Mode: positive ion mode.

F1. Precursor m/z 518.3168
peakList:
  73.0284: 0.088  # C3H5O2+
  80.0544: 0.097
  87.0442: 0.323  # C4H7O2+
  89.0598: 1.000  # C4H9O2+
  102.0679: 0.125
  103.0393: 0.893  # C4H7O3+
  103.0756: 0.089  # C5H11O2+
  124.0807: 0.080
  131.0703: 0.096  # C6H11O3+
  133.0858: 0.687  # C6H13O3+
  147.0652: 0.093  # C6H11O4+
  177.1120: 0.305  # C8H17O4+
  199.1250: 0.087
  221.1385: 0.157  # C10H21O5+
What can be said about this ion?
Likely formula C22H44O12 ([M+NH4]+, ion C22H48NO12+). Class: Carboxylic acids and derivatives. Estimated probability 0.91. Eluted at 247 s.
Candidates for C22H44O12 [M+NH4]+, with the chance of each: CCOC(=O)COCCOCCOCCOCCOCCOCCOCCOCCOCCO (in silico): 0.20 | COC(=O)CCOCCOCCOCCOCCOCCOCCOCCOCCOCCO: 0.03 | not listed: 0.77

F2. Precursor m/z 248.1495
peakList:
  69.0697: 0.028
  81.0698: 0.028
  99.0444: 0.091  # C5H7O2+
  109.0650: 0.364  # C7H9O+
  111.0441: 0.061  # C6H7O2+
  113.0600: 0.077  # C6H9O2+
  123.0805: 0.077  # C8H11O+
  127.1118: 0.125  # C8H15O+
  153.0911: 0.041  # C9H13O2+ (C2H9NO3 lost)
  169.0858: 1.000  # C9H13O3+ (C2H9NO2 lost)
  171.1015: 0.049  # C9H15O3+ (C2H7NO2 lost)
  185.1531: 0.070
  213.1117: 0.072  # C11H17O4+ (H2O + NH3 lost)
  213.1483: 0.029
Which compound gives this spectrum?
Composition C11H22NO5+; not identified further. Estimated probability 1.00. Eluted at 248 s.

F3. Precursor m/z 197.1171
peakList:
  93.0701: 0.060  # C7H9+
  95.0493: 0.026  # C6H7O+
  105.0701: 0.028  # C8H9+ (C3H8O3 lost)
  107.0857: 0.199  # C8H11+ (C3H6O3 lost)
  109.1013: 0.028  # C8H13+ (C3H4O3 lost)
  121.0648: 0.027  # C8H9O+ (C3H8O2 lost)
  123.0805: 0.030  # C8H11O+ (C3H6O2 lost)
  133.1010: 0.177  # C10H13+ (CH2O2 + H2O lost)
  135.1167: 0.377  # C10H15+ (CH2O3 lost)
  137.0959: 0.052  # C9H13O+ (C2H4O2 lost)
  151.1117: 0.044  # C10H15O+ (CH2O2 lost)
  161.0960: 0.169  # C11H13O+ (2 H2O lost)
  179.1064: 0.730  # C11H15O2+ (H2O lost)
  197.1169: 1.000  # precursor
Best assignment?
Putatively Loliolide (C11H16O3, [M+H]+): CC1(C)CC(O)CC2(C)OC(=O)C=C12. (Organoheterocyclic compounds > Benzofurans). Eluted at 249 s.

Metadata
Source given for the study: Cyanobacteria
Mass spectrometer: Q Exactive
Study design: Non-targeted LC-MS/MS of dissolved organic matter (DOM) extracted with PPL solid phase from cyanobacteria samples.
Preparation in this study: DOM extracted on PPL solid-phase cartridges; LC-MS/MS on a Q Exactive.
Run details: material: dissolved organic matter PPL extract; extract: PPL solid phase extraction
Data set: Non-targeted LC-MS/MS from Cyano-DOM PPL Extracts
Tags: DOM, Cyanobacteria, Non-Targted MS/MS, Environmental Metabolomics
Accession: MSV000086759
